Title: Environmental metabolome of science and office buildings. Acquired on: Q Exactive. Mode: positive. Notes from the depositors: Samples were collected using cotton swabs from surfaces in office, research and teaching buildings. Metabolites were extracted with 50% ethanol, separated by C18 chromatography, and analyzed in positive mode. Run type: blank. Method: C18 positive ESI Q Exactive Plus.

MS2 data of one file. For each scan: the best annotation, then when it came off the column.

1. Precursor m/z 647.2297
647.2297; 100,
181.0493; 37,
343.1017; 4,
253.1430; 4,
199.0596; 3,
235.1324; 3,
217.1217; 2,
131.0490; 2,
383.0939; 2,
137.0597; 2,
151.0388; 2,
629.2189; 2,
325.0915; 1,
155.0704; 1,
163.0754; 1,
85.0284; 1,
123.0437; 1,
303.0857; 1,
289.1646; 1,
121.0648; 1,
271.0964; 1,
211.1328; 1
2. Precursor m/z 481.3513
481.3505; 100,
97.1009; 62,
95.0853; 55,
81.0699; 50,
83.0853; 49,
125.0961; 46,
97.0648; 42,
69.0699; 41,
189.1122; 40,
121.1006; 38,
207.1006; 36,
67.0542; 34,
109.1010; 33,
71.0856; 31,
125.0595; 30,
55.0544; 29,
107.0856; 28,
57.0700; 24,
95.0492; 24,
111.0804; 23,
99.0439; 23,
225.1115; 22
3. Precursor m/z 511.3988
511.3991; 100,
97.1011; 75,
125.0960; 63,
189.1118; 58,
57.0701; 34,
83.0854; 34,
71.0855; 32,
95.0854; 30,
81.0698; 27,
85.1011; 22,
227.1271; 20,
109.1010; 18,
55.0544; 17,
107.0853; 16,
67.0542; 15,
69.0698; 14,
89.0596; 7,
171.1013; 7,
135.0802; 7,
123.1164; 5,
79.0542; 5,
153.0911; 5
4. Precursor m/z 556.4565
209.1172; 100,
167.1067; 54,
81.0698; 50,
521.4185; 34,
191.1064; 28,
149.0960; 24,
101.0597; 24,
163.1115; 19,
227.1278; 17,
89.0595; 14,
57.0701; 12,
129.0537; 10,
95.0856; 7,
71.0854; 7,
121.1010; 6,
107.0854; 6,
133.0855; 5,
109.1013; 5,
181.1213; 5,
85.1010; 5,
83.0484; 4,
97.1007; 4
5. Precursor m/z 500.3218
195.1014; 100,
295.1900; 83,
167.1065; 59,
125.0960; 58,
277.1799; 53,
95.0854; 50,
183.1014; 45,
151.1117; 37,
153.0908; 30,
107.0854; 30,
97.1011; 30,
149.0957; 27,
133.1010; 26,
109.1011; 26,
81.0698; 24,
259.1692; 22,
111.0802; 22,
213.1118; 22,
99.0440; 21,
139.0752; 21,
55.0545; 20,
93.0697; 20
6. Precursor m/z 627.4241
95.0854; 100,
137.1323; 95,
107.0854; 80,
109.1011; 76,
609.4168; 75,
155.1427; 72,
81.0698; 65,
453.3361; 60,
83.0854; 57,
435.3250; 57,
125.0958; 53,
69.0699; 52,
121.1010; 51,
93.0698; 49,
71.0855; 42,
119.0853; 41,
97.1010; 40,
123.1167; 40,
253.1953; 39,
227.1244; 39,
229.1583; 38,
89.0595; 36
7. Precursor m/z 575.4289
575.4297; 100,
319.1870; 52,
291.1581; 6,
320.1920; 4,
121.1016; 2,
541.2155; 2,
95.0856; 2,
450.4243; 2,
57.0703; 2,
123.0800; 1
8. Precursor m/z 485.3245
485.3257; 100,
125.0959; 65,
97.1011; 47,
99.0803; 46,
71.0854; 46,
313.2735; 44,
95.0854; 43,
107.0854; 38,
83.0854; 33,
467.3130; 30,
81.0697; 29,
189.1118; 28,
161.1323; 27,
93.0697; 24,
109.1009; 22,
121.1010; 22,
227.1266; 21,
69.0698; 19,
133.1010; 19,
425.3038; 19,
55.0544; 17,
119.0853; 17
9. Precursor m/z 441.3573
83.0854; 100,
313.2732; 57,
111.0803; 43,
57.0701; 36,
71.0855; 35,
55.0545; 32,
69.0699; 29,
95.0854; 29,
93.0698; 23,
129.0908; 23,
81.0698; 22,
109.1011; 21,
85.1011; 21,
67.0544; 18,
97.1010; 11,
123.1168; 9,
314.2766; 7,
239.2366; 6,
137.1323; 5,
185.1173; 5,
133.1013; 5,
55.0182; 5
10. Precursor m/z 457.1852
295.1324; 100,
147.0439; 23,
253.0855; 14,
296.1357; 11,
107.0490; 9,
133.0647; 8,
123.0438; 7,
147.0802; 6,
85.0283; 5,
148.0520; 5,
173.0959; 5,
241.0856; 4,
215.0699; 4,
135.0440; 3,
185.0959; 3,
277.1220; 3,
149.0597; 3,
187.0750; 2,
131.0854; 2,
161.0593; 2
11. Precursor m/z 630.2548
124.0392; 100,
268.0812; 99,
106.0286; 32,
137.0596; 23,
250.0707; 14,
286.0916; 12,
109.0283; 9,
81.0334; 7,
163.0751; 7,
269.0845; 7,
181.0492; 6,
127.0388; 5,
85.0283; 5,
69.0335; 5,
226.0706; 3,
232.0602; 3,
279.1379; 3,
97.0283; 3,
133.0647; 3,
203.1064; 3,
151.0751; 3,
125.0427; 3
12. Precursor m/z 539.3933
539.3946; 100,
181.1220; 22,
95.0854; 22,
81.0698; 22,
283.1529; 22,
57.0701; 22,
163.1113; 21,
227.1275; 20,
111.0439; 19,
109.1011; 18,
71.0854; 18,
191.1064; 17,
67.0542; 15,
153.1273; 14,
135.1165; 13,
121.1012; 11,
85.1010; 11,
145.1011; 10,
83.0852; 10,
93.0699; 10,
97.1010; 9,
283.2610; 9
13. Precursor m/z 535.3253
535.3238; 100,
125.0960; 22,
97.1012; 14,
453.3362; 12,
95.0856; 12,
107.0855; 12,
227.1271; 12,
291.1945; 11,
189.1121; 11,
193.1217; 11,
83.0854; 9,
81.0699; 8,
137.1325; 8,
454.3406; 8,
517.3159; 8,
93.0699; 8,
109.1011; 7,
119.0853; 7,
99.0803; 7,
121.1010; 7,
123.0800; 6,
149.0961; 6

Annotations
1 (647.2297): Likely formula C30H40O14 ([M+Na]+, ion C30H40NaO14+). Confidence 0.91. RT 3.8 min.
Candidates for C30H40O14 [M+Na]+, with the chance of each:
  COc1cc(C(=O)OCC2OC(OC3CC4(C)COC(C)(C3)C4(O)C=CC(C)=CC(=O)O)C(O)C(O)C2O)cc(OC)c1O 0.40
  other 0.60
2 (481.3513): Ion formula probably C28H49O6+. RT 8.2 min.
3 (511.3988): Ion formula probably C30H55O6+. RT 9.1 min.
4 (556.4565): Likely formula C32H58O6 ([M+NH4]+, ion C32H62NO6+). Confidence 0.80. RT 9.9 min.
5 (500.3218): Likely formula C26H42O8 ([M+NH4]+, ion C26H46NO8+). RT 5.7 min.
6 (627.4241): Ion formula probably C38H59O7+. RT 7.2 min.
7 (575.4289): Likely formula C33H60O6 ([M+Na]+, ion C33H60NaO6+). RT 9.8 min.
8 (485.3245): Composition C30H45O5+; not identified further. Confidence 1.00. RT 6.6 min.
9 (441.3573): Level 4: C26H48O5 | [M+H]+. RT 8.5 min.
10 (457.1852): Composition C25H29O8+; not identified further. Confidence 0.93. RT 3.7 min.
11 (630.2548): Composition C32H40NO12+; not identified further. RT 3.7 min.
12 (539.3933): Composition C31H55O7+; not identified further. RT 8.3 min.
13 (535.3253): Level 4: C30H47O8+. RT 6.2 min.
